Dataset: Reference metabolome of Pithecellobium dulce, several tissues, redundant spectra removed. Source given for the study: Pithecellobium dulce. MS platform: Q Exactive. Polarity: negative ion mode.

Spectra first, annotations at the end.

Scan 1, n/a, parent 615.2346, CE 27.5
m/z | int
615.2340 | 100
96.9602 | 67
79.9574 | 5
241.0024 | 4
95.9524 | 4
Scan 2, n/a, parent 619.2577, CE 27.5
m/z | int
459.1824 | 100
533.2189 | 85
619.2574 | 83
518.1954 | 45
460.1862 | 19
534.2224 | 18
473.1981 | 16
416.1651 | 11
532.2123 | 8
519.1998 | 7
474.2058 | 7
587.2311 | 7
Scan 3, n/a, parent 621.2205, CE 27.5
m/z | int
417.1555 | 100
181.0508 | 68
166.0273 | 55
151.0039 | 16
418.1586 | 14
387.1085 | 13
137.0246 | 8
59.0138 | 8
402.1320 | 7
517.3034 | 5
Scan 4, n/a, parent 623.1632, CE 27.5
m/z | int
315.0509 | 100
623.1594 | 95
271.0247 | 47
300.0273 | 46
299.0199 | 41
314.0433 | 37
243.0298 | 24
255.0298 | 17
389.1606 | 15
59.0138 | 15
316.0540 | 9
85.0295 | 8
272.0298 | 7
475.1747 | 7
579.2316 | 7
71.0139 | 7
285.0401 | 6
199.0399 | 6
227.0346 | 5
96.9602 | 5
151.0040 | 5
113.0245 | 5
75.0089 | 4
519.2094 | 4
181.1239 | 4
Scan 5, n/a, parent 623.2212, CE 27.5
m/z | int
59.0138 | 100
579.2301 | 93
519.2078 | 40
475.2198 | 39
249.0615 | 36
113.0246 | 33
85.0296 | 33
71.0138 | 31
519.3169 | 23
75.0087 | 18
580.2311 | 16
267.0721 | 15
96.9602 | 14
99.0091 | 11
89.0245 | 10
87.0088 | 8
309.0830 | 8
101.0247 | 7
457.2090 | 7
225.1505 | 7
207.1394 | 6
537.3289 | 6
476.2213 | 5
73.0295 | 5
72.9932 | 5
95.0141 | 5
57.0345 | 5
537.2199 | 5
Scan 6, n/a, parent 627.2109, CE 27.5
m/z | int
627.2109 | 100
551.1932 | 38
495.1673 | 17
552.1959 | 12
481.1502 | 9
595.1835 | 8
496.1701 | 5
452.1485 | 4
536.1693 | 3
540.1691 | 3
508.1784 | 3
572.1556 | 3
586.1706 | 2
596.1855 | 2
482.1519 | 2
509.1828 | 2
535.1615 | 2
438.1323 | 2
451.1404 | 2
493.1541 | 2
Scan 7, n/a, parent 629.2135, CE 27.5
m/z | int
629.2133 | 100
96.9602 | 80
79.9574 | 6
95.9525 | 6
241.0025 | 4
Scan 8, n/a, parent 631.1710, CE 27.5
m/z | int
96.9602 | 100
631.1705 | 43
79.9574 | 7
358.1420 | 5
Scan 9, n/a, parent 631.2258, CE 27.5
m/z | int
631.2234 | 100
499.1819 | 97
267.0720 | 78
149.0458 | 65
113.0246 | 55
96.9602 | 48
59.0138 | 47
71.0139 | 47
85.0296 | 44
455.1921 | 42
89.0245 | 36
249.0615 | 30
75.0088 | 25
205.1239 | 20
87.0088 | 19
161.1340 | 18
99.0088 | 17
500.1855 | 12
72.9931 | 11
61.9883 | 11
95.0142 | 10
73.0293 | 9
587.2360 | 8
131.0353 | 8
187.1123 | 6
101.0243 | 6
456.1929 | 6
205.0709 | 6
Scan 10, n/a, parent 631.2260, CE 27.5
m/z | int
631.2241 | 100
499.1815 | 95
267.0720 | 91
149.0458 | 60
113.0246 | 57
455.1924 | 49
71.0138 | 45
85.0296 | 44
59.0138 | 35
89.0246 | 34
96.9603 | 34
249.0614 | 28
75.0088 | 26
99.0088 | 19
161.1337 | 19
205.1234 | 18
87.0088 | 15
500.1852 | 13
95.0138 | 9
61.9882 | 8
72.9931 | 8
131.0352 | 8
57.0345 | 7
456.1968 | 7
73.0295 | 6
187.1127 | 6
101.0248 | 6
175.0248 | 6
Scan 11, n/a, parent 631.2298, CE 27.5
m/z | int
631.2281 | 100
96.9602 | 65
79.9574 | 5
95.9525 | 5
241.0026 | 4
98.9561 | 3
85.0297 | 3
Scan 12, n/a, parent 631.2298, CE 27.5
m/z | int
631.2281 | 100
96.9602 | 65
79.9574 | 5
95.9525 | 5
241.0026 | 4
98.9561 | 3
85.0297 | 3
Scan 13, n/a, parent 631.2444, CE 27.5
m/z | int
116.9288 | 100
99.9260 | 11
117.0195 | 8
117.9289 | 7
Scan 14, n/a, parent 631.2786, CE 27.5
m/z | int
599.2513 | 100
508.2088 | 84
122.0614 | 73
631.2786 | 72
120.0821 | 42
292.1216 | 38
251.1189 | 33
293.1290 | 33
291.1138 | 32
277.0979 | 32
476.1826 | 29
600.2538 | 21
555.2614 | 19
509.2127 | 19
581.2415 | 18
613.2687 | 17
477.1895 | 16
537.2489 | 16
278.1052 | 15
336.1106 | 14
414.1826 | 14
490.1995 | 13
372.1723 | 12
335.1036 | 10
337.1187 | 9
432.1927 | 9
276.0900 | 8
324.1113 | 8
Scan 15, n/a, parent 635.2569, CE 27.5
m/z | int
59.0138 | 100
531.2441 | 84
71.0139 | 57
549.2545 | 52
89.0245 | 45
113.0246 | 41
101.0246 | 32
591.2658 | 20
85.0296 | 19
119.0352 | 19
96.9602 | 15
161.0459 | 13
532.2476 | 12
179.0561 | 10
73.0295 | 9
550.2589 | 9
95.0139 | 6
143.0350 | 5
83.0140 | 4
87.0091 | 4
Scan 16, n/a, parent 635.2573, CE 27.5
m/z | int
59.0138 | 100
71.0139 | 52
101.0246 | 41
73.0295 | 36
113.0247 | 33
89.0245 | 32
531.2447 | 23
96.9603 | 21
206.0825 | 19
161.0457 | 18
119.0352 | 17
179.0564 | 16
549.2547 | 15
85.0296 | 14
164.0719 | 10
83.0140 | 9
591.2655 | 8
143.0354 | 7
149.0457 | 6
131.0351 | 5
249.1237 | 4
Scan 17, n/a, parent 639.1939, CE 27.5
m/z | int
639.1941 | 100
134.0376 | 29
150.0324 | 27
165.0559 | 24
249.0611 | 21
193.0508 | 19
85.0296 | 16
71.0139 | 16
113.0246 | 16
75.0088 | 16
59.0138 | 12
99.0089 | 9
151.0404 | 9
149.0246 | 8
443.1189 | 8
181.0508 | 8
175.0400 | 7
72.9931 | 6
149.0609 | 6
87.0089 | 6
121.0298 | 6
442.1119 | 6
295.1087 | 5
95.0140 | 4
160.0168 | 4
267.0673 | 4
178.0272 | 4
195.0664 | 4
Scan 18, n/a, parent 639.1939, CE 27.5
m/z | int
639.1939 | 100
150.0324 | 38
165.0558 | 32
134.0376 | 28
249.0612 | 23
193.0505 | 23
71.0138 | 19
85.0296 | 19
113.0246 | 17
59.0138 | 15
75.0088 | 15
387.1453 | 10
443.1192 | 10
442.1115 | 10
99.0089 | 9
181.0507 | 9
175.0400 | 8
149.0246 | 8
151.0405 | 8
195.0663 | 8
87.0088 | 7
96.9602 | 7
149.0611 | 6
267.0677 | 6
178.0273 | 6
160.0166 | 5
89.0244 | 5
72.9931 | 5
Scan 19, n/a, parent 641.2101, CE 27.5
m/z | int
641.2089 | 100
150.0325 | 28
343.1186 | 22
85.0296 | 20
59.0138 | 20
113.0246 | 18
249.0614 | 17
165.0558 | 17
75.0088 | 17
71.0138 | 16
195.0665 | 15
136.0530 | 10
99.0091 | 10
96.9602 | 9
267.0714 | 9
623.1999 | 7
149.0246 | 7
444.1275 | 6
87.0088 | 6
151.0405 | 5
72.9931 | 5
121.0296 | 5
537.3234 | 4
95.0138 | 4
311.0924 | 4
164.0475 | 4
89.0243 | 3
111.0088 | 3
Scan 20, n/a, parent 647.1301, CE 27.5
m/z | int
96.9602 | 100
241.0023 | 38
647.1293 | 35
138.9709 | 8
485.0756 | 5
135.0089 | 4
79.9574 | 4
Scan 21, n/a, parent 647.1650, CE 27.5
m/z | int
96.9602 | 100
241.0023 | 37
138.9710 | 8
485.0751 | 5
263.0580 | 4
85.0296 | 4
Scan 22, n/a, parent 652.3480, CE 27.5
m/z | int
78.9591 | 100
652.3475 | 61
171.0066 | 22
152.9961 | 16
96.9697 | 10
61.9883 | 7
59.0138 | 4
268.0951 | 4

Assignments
1 (615.2346): Unknown.
2 (619.2577): Unknown.
3 (621.2205): Ion C30H37O14-, likely [M-H]- of C30H38O14; structure open. Likely class: Lignan glycosides.
Possible structures for C30H38O14 [M-H]- (probability): COc1cc(C2OCC3C(c4cc(OC)c(OC5OC(COC(C)=O)C(O)C(O)C5O)c(OC)c4)OCC23)cc(OC)c1O 0.26; not listed 0.74
Fragment ions: 59.0138: C2H3O2-; 137.0246: C7H5O3-; 166.0273: C8H6O4-•; 181.0508: C9H9O4-; 387.1085: C20H19O8-; 417.1555: C22H25O8-
4 (623.1632): [M-H]- of C28H32O16. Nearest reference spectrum isorhamnetin-3-O-rutinoside, COc1cc(-c2oc3cc(O)cc(O)c3c(=O)c2OC2OC(COC3OC(C)C(O)C(O)C3O)C(O)C(O)C2O)ccc1O; the fit is partial, so an isomer is as likely. The isomer COc1cc(-c2oc3cc(O)cc(O)c3c(=O)c2OCC2OC(OC3OC(C)C(O)C(O)C3O)C(O)C(O)C2O)ccc1O fits about as well.
Fragment ions: 199.0399: C12H7O3-; 227.0346: C13H7O4-; 243.0298: C13H7O5-; 285.0401: C15H9O6-; 300.0273: C15H8O7-•; 314.0433: C16H10O7-•; 315.0509: C16H11O7-; 623.1594: precursor
5 (623.2212): Ion C26H39O17-, likely [M-H]- of C26H40O17; structure open.
Fragment ions: 57.0345: C3H5O-; 59.0138: C2H3O2-; 71.0138: C3H3O2-; 72.9932: C2HO3-; 73.0295: C3H5O2-; 75.0087: C2H3O3-; 85.0296: C4H5O2-; 87.0088: C3H3O3-; 89.0245: C3H5O3-; 95.0141: C5H3O2-; 99.0091: C4H3O3-; 101.0247: C4H5O3-; 113.0246: C5H5O3-; 207.1394: C13H19O2-; 225.1505: C13H21O3-; 249.0615: C9H13O8-; 267.0721: C9H15O9-; 309.0830: C11H17O10-; 457.2090: C22H33O10- loss of C4H6O7; 475.2198: C22H35O11- loss of C4H4O6; 519.2078: C23H35O13- loss of C3H4O4; 537.2199: C23H37O14- loss of C3H2O3; 579.2301: C25H39O15- loss of CO2
6 (627.2109): No annotation.
7 (629.2135): Not annotated.
8 (631.1710): Not annotated.
9 (631.2258): Ion formula C28H39O16-; adduct and structure open.
Fragment ions: 59.0138: C2H3O2-; 71.0139: C3H3O2-; 72.9931: C2HO3-; 73.0293: C3H5O2-; 75.0088: C2H3O3-; 85.0296: C4H5O2-; 87.0088: C3H3O3-; 89.0245: C3H5O3-; 95.0142: C5H3O2-; 99.0088: C4H3O3-; 101.0243: C4H5O3-; 113.0246: C5H5O3-; 131.0353: C5H7O4-; 149.0458: C5H9O5-; 161.1340: C12H17-; 187.1123: C13H15O-; 205.1239: C13H17O2-; 249.0615: C9H13O8-; 267.0720: C9H15O9-; 455.1921: C22H31O10- loss of C6H8O6; 499.1819: C23H31O12- loss of C5H8O4; 587.2360: C27H39O14- loss of CO2; 631.2234: precursor
10 (631.2260): Ion C28H39O16-, likely [M-H]- of C28H40O16; structure open.
Fragment ions: 57.0345: C3H5O-; 59.0138: C2H3O2-; 71.0138: C3H3O2-; 72.9931: C2HO3-; 73.0295: C3H5O2-; 75.0088: C2H3O3-; 85.0296: C4H5O2-; 87.0088: C3H3O3-; 89.0246: C3H5O3-; 95.0138: C5H3O2-; 99.0088: C4H3O3-; 101.0248: C4H5O3-; 113.0246: C5H5O3-; 131.0352: C5H7O4-; 149.0458: C5H9O5-; 161.1337: C12H17-; 175.0248: C6H7O6-; 187.1127: C13H15O-; 205.1234: C13H17O2-; 249.0614: C9H13O8-; 267.0720: C9H15O9-; 455.1924: C22H31O10- loss of C6H8O6; 499.1815: C23H31O12- loss of C5H8O4; 631.2241: precursor
11 (631.2298): Unassigned.
12 (631.2298): Unknown.
13 (631.2444): No confident match or formula.
14 (631.2786): Ion C34H39N4O8-, likely [M-H]- of C34H40N4O8; structure open.
Possible structures for C34H40N4O8 [M-H]- (probability): C=CC1=C(C)C(Cc2[nH]c(C3c4[nH]c(CC5NC(=O)C(C)=C5CCO)c(C)c4C(=O)C3C(=O)OC)c(CCC(=O)O)c2C)NC1=O 0.08; C=CC1=C(C)C(C(O)c2[nH]c(C3c4[nH]c(CC5NC(=O)C(C)=C5CC)c(C)c4C(=O)C3C(=O)OC)c(CCC(=O)O)c2C)NC1=O (in silico) 0.03; not listed 0.89
Fragment ions: 120.0821: C8H10N-; 122.0614: C7H8NO-; 251.1189: C16H15N2O-; 277.0979: C17H13N2O2-; 291.1138: C18H15N2O2-; 292.1216: C18H16N2O2-•; 293.1290: C18H17N2O2-; 335.1036: C19H15N2O4-; 336.1106: C19H16N2O4-•; 337.1187: C19H17N2O4-; 372.1723: C23H22N3O2-; 414.1826: C25H24N3O3-; 432.1927: C25H26N3O4- loss of C9H13NO4; 476.1826: C26H26N3O6- loss of C8H13NO2; 477.1895: C26H27N3O6-•; 490.1995: C27H28N3O6- loss of C7H11NO2; 508.2088: C27H30N3O7- loss of C7H9NO; 537.2489: C31H37O8- loss of C3H2N4; 555.2614: C32H35N4O5- loss of C2H4O3; 581.2415: C33H33N4O6- loss of CH6O2; 599.2513: C33H35N4O7- loss of CH4O; 613.2687: C34H37N4O7- loss of H2O; 631.2786: precursor
15 (635.2569): Ion C28H43O16-, likely [M-H]- of C28H44O16; structure open.
Fragment ions: 59.0138: C2H3O2-; 71.0139: C3H3O2-; 73.0295: C3H5O2-; 83.0140: C4H3O2-; 85.0296: C4H5O2-; 87.0091: C3H3O3-; 89.0245: C3H5O3-; 95.0139: C5H3O2-; 101.0246: C4H5O3-; 113.0246: C5H5O3-; 119.0352: C4H7O4-; 143.0350: C6H7O4-; 161.0459: C6H9O5-; 179.0561: C6H11O6-; 531.2441: C25H39O12- loss of C3H4O4; 549.2545: C25H41O13- loss of C3H2O3; 591.2658: C27H43O14- loss of CO2
16 (635.2573): Ion C28H43O16-, likely [M-H]- of C28H44O16; structure open.
Fragment ions: 59.0138: C2H3O2-; 71.0139: C3H3O2-; 73.0295: C3H5O2-; 83.0140: C4H3O2-; 85.0296: C4H5O2-; 89.0245: C3H5O3-; 101.0246: C4H5O3-; 113.0247: C5H5O3-; 119.0352: C4H7O4-; 131.0351: C5H7O4-; 143.0354: C6H7O4-; 149.0457: C5H9O5-; 161.0457: C6H9O5-; 179.0564: C6H11O6-; 531.2447: C25H39O12- loss of C3H4O4; 549.2547: C25H41O13- loss of C3H2O3; 591.2655: C27H43O14- loss of CO2
17 (639.1939): Ion C29H35O16-, likely [M-H]- of C29H36O16; structure open.
Possible structures for C29H36O16 [M-H]- (probability): COc1cc(C(O)C(CO)Oc2ccc(C=CC(=O)OCC(O)COC3OC(C(=O)O)C(O)C(O)C3O)cc2OC)ccc1O 0.43; not listed 0.57
Fragment ions: 59.0138: C2H3O2-; 71.0139: C3H3O2-; 72.9931: C2HO3-; 75.0088: C2H3O3-; 85.0296: C4H5O2-; 87.0089: C3H3O3-; 95.0140: C5H3O2-; 99.0089: C4H3O3-; 113.0246: C5H5O3-; 121.0298: C7H5O2-; 134.0376: C8H6O2-•; 149.0246: C8H5O3-; 149.0609: C9H9O2-; 150.0324: C8H6O3-•; 151.0404: C8H7O3-; 165.0559: C9H9O3-; 175.0400: C10H7O3-; 178.0272: C9H6O4-•; 181.0508: C9H9O4-; 193.0508: C10H9O4-; 195.0664: C10H11O4-; 249.0611: C9H13O8-; 267.0673: C16H11O4-; 442.1119: C19H22O12-•; 443.1189: C19H23O12- loss of C10H12O4; 639.1941: precursor
18 (639.1939): Ion C29H35O16-, likely [M-H]- of C29H36O16; structure open.
Possible structures for C29H36O16 [M-H]- (probability): COc1cc(C(O)C(CO)Oc2ccc(C=CC(=O)OCC(O)COC3OC(C(=O)O)C(O)C(O)C3O)cc2OC)ccc1O 0.43; not listed 0.57
Fragment ions: 59.0138: C2H3O2-; 71.0138: C3H3O2-; 72.9931: C2HO3-; 75.0088: C2H3O3-; 85.0296: C4H5O2-; 87.0088: C3H3O3-; 89.0244: C3H5O3-; 99.0089: C4H3O3-; 113.0246: C5H5O3-; 134.0376: C8H6O2-•; 149.0246: C8H5O3-; 149.0611: C9H9O2-; 150.0324: C8H6O3-•; 151.0405: C8H7O3-; 165.0558: C9H9O3-; 175.0400: C10H7O3-; 178.0273: C9H6O4-•; 181.0507: C9H9O4-; 193.0505: C10H9O4-; 195.0663: C10H11O4-; 249.0612: C9H13O8-; 387.1453: C21H23O7-; 442.1115: C19H22O12-•; 443.1192: C19H23O12- loss of C10H12O4; 639.1939: precursor
19 (641.2101): Ion C29H37O16-, likely [M-H]- of C29H38O16; structure open.
Fragment ions: 59.0138: C2H3O2-; 71.0138: C3H3O2-; 72.9931: C2HO3-; 75.0088: C2H3O3-; 85.0296: C4H5O2-; 87.0088: C3H3O3-; 89.0243: C3H5O3-; 95.0138: C5H3O2-; 99.0091: C4H3O3-; 111.0088: C5H3O3-; 113.0246: C5H5O3-; 121.0296: C7H5O2-; 136.0530: C8H8O2-•; 149.0246: C8H5O3-; 150.0325: C8H6O3-•; 151.0405: C8H7O3-; 164.0475: C9H8O3-•; 165.0558: C9H9O3-; 195.0665: C10H11O4-; 249.0614: C9H13O8-; 267.0714: C9H15O9-; 311.0924: C18H15O5-; 343.1186: C19H19O6-; 444.1275: C19H24O12-•; 623.1999: C29H35O15- loss of H2O; 641.2089: precursor
20 (647.1301): Not annotated.
21 (647.1650): Ion C27H35O16S-, likely [M-H]- of C27H36O16S; structure open.
Fragment ions: 85.0296: C4H5O2-; 96.9602: HO4S-; 138.9710: C2H3O5S-; 241.0023: C6H9O8S-; 485.0751: C20H21O12S- loss of C7H14O4
22 (652.3480): No confident match or formula.
